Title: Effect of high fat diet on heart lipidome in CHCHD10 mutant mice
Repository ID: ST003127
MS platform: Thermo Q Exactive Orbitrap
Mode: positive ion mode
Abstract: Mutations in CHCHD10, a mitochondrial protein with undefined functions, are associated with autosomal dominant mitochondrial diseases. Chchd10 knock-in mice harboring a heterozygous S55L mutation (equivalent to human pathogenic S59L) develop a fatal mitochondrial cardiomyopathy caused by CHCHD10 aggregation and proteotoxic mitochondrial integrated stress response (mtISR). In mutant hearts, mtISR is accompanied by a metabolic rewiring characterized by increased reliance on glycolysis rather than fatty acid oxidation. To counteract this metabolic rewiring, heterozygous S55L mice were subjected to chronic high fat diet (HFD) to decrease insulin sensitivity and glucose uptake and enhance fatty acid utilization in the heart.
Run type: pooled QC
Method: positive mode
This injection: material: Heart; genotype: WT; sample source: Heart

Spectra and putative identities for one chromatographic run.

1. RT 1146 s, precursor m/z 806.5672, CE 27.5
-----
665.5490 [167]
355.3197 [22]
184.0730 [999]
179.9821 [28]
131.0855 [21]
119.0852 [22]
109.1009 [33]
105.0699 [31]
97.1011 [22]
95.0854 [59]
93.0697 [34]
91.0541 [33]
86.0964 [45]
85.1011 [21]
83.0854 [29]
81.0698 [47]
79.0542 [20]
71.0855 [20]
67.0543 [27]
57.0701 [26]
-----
The ion is C46H81NO8P+. Likely class: Glycerophospholipids.
Peaks: m/z 665.5490 C44H73O4+; m/z 95.0854 C7H11+; m/z 86.0964 C5H12N+; m/z 81.0698 C6H9+

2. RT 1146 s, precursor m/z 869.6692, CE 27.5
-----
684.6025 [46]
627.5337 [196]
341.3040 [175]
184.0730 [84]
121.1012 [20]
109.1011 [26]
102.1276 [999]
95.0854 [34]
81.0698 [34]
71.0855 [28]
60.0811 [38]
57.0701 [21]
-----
Unassigned.

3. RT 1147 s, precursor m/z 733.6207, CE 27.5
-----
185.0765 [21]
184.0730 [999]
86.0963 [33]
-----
Level 3: SM 36:0;O2 | C41H85N2O6P | [M+H]+.

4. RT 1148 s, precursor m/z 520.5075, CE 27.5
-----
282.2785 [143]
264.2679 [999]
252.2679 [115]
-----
[M+H-H2O]+ of Cer 18:1;O2/16:0, C34H67NO3 (rule-based lipid annotation).
Peaks: m/z 282.2785 C18H36NO+; m/z 264.2679 C18H34N+; m/z 252.2679 C17H34N+

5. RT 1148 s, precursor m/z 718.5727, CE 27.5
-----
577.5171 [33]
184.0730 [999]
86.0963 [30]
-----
C40H81NO7P+; most likely C40H80NO7P as [M+H]+. No structure assigned.

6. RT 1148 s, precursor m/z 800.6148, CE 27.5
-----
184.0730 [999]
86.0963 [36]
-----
C45H87NO8P+; most likely C45H86NO8P as [M+H]+. No structure assigned. Likely class: Glycerophospholipids.

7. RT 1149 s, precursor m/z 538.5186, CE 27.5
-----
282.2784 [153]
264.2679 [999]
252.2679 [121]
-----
Level 3: Cer 18:1;O2/16:0 | C34H67NO3 | [M+H]+.
Peaks: m/z 282.2784 C18H36NO+; m/z 264.2679 C18H34N+; m/z 252.2679 C17H34N+

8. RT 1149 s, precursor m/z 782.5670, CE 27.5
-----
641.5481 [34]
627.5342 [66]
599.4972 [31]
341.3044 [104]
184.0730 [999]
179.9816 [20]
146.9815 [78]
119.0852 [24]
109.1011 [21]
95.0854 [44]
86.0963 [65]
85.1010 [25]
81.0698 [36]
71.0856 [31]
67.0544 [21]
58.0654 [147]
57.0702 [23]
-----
The ion is C42H82NNaO8P+. This ion alone may not settle the call.
Peaks: m/z 627.5342 C41H71O4+; m/z 341.3044 C21H41O3+; m/z 146.9815 C2H5NaO4P+; m/z 95.0854 C7H11+; m/z 86.0963 C5H12N+; m/z 58.0654 C3H8N+

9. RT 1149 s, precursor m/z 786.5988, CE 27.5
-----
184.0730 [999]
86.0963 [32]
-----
The ion is C44H85NO8P+.

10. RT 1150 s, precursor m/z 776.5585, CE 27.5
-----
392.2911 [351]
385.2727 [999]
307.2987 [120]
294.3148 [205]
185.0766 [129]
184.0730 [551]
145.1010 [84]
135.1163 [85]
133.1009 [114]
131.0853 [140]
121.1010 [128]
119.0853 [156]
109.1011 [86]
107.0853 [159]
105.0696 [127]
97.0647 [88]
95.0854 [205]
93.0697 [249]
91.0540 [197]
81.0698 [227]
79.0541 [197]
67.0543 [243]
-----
The ion is C45H79NO7P+.
Peaks: m/z 392.2911 C20H43NO4P+; m/z 385.2727 C25H37O3+; m/z 307.2987 C21H39O+; m/z 294.3148 C20H40N+; m/z 145.1010 C11H13+; m/z 135.1163 C10H15+; m/z 133.1009 C10H13+; m/z 131.0853 C10H11+; m/z 121.1010 C9H13+; m/z 119.0853 C9H11+; m/z 109.1011 C8H13+; m/z 107.0853 C8H11+; m/z 105.0696 C8H9+; m/z 97.0647 C6H9O+; m/z 95.0854 C7H11+; m/z 93.0697 C7H9+; m/z 91.0540 C7H7+; m/z 81.0698 C6H9+; m/z 79.0541 C6H7+; m/z 67.0543 C5H7+

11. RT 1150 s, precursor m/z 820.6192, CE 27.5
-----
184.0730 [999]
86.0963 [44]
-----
C48H87NO7P+; most likely C48H86NO7P as [M+H]+. No structure assigned.
Peaks: m/z 86.0963 C5H12N+

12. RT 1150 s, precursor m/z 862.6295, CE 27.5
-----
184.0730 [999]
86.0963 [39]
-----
C50H89NO8P+; most likely C50H88NO8P as [M+H]+. No structure assigned. Likely class: Glycerophospholipids.

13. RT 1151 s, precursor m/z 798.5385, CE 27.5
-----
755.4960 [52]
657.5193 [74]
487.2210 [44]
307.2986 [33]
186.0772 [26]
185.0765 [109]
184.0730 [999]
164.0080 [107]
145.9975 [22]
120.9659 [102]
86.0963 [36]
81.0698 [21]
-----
The ion is C42H82KNO8P+. This ion alone may not settle the call.
Peaks: m/z 755.4960 C40H77KO8P+ (loss of C2H5N); m/z 487.2210 C22H41KO7P+

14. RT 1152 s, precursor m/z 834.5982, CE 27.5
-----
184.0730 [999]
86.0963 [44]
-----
C48H85NO8P+; most likely C48H84NO8P as [M+H]+. No structure assigned. Likely class: Glycerophospholipids.
Peaks: m/z 86.0963 C5H12N+

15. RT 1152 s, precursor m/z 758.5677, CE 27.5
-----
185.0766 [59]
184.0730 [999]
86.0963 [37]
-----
phosphatidylcholine; PC 34:2; C42H80NO8P; [M+H]+.

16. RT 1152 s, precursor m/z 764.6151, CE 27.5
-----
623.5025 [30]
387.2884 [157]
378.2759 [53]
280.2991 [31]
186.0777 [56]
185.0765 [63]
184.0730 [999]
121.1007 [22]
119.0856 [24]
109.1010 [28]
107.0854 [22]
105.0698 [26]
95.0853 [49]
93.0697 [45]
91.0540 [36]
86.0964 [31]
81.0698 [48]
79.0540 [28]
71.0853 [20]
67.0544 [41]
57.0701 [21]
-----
Unassigned.

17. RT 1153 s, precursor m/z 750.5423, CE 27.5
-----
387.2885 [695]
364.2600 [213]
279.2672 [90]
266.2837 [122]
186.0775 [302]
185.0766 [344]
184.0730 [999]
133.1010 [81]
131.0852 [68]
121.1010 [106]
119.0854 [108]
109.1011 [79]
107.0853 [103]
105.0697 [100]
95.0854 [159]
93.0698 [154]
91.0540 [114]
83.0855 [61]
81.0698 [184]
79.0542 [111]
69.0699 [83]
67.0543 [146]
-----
The ion is C43H77NO7P+.
Peaks: m/z 387.2885 C25H39O3+; m/z 364.2600 C18H39NO4P+; m/z 279.2672 C19H35O+; m/z 266.2837 C18H36N+; m/z 133.1010 C10H13+; m/z 131.0852 C10H11+; m/z 121.1010 C9H13+; m/z 119.0854 C9H11+; m/z 109.1011 C8H13+; m/z 107.0853 C8H11+; m/z 105.0697 C8H9+; m/z 95.0854 C7H11+; m/z 93.0698 C7H9+; m/z 91.0540 C7H7+; m/z 83.0855 C6H11+; m/z 81.0698 C6H9+; m/z 79.0542 C6H7+; m/z 69.0699 C5H9+; m/z 67.0543 C5H7+

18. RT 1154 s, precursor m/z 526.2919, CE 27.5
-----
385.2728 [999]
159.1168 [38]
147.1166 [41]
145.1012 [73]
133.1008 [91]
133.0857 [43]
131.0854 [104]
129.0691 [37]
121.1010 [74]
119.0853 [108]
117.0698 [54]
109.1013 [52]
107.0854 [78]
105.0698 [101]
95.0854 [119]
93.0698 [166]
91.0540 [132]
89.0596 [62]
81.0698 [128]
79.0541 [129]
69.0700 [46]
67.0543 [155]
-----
LPE 22:6, C27H44NO7P, [M+H]+; lysophosphatidylethanolamine by its class-specific fragments.
Peaks: m/z 385.2728 C25H37O3+; m/z 147.1166 C11H15+; m/z 145.1012 C11H13+; m/z 133.1008 C10H13+; m/z 131.0854 C10H11+; m/z 121.1010 C9H13+; m/z 119.0853 C9H11+; m/z 117.0698 C9H9+; m/z 109.1013 C8H13+; m/z 107.0854 C8H11+; m/z 105.0698 C8H9+; m/z 95.0854 C7H11+; m/z 93.0698 C7H9+; m/z 91.0540 C7H7+; m/z 81.0698 C6H9+; m/z 79.0541 C6H7+; m/z 69.0700 C5H9+; m/z 67.0543 C5H7+

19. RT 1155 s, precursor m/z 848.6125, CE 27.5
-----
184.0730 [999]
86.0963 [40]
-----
C49H87NO8P+; most likely C49H86NO8P as [M+H]+. No structure assigned.

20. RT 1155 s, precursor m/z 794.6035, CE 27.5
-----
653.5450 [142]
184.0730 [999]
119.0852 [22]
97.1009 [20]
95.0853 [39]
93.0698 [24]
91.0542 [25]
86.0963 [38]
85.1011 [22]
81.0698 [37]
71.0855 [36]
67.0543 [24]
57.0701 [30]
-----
Lipid: PC O-38:5 (C46H84NO7P, [M+H]+).
Peaks: m/z 653.5450 C36H78O7P+

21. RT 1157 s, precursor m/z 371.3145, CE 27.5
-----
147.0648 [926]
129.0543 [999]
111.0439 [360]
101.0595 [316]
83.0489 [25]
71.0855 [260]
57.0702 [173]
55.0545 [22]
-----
C22H42O4, seen as [M+H]+. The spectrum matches Di(2-ethylhexyl) adipate, CCCCC(CC)COC(=O)CCCCC(=O)OCC(CC)CCCC (MSI level 2).
Peaks: m/z 147.0648 C6H11O4+; m/z 129.0543 C6H9O3+; m/z 111.0439 C6H7O2+; m/z 101.0595 C5H9O2+; m/z 71.0855 C5H11+; m/z 57.0702 C4H9+; m/z 55.0545 C4H7+

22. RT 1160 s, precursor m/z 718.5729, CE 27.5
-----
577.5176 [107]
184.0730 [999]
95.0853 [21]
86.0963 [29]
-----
Level 3: PC O-32:1 | C40H80NO7P | [M+H]+.
Peaks: m/z 577.5176 C37H69O4+

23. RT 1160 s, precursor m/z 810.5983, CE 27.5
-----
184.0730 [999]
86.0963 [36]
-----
C46H85NO8P+; most likely C46H84NO8P as [M+H]+. No structure assigned.

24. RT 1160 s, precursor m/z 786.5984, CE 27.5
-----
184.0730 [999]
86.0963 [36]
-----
The ion is C44H85NO8P+.

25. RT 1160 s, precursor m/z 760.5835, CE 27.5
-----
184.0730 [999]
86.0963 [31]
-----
C42H83NO8P+; most likely C42H82NO8P as [M+H]+. No structure assigned. Likely class: Glycerophospholipids.
